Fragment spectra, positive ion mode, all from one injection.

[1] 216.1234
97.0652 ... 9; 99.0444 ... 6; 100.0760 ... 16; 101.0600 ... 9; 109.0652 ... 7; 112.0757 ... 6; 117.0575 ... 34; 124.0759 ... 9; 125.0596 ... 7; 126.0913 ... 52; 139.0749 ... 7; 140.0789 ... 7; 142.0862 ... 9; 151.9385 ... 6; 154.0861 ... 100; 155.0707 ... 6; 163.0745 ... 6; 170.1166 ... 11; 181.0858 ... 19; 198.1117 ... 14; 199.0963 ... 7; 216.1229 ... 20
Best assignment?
Likely formula C10H17NO4 ([M+H]+, ion C10H18NO4+). Estimated probability 0.84. Observed at 183 s.
Annotated peaks: 97.0652 C6H9O+ (loss of C4H9NO3) | 99.0444 C5H7O2+ (loss of C5H11NO2) | 100.0760 C5H10NO+ (loss of C5H8O3) | 101.0600 C5H9O2+ (loss of C5H9NO2) | 109.0652 C7H9O+ (loss of C3H9NO3) | 112.0757 C6H10NO+ (loss of C4H8O3) | 117.0575 C8H7N+• | 124.0759 C7H10NO+ (loss of C3H8O3) | 125.0596 C7H9O2+ (loss of C3H9NO2) | 126.0913 C7H12NO+ (loss of C3H6O3) | 139.0749 C8H11O2+ (loss of C2H7NO2) | 142.0862 C7H12NO2+ (loss of C3H6O2) | 154.0861 C8H12NO2+ (loss of C2H6O2) | 155.0707 C8H11O3+ (loss of C2H7NO) | 163.0745 C10H11O2+ (loss of 2 H2O + NH3) | 181.0858 C10H13O3+ (loss of H2O + NH3) | 198.1117 C10H16NO3+ (loss of H2O) | 199.0963 C10H15O4+ (loss of NH3) | 216.1229 C10H18NO4+ precursor

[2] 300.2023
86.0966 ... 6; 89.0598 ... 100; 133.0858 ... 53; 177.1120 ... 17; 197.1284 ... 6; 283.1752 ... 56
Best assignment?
[M+NH4]+ of C12H26O7: Hexaethylene glycol, OCCOCCOCCOCCOCCOCCO. Likely class: Organooxygen compounds. Estimated probability 0.94. Observed at 184 s.
Annotated peaks: 89.0598 C4H9O2+ | 133.0858 C6H13O3+ (loss of C6H17NO4) | 283.1752 C12H27O7+ (loss of NH3)
Ranked candidates for C12H26O7 [M+NH4]+: Hexaethylene glycol, OCCOCCOCCOCCOCCOCCO: 0.94 | not listed: 0.06

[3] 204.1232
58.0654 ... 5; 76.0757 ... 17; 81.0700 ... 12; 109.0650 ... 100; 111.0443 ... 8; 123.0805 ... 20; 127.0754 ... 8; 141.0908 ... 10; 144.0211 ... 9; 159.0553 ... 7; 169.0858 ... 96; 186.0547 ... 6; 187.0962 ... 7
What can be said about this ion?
The ion is C9H18NO4+. Estimated probability 1.00. Observed at 184 s.
Annotated peaks: 81.0700 C6H9+ (loss of C3H9NO4) | 109.0650 C7H9O+ (loss of C2H9NO3) | 111.0443 C6H7O2+ (loss of C3H11NO2) | 123.0805 C8H11O+ (loss of CH7NO3) | 127.0754 C7H11O2+ (loss of C2H7NO2) | 141.0908 C8H13O2+ (loss of CH5NO2) | 169.0858 C9H13O3+ (loss of H2O + NH3) | 187.0962 C9H15O4+ (loss of NH3)

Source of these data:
Source given for the study: Cyanobacteria
Instrument: Q Exactive
Preparation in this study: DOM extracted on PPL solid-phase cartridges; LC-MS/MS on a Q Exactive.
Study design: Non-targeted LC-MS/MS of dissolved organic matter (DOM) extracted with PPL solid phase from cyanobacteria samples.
Material: dissolved organic matter PPL extract
Extract: PPL solid phase extraction
Dataset: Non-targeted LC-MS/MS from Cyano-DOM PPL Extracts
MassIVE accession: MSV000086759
